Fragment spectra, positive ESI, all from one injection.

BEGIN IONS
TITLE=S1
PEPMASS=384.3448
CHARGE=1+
81.070 19 C6H9+
83.085 22 C6H11+
95.085 16 C7H11+
97.101 19 C7H13+
135.116 12 C10H15+
285.162 30
303.302 16 C22H39+ (CH7NO3 lost)
321.314 26 C22H41O+ (CH5NO2 lost)
338.340 100 C22H44NO+ (CH2O2 lost)
343.129 50
END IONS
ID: C23H46NO3+; most likely C23H45NO3 as [M+H]+. No structure assigned. Estimated probability 0.92. RT 6.5 min.
Ranked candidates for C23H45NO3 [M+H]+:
- 23-amino-23-oxotricosanoic acid, NC(=O)CCCCCCCCCCCCCCCCCCCCCC(=O)O, p=10%
- not listed, p=90%

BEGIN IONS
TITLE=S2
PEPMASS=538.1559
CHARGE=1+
91.057 11 C4H11S+
167.054 20 C5H11O6+
223.062 48
225.042 31
281.049 7 C14H14KN2S+
299.060 100 C14H16KN2OS+
300.060 14
301.058 33 C13H14KN2O4+
346.973 7
417.033 9
END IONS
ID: C22H33KN3O8S+ fits the precursor and fragments; [M+K]+ of C22H33N3O8S. Structure not assigned. RT 6.9 min.

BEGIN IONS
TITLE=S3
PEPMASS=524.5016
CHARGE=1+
82.065 5 C5H8N+
250.251 13 C17H32N+
252.267 7 C17H34N+
264.267 100 C18H34N+
282.277 11 C18H36NO+
506.491 7 C33H64NO2+ (H2O lost)
END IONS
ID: Head-group and chain ions give ceramide: Cer 18:1;O2/15:0, C33H65NO3, [M+H]+. RT 7.2 min.

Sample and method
Acquired on: Q Exactive
Sample metadata: run type: blank
Dataset: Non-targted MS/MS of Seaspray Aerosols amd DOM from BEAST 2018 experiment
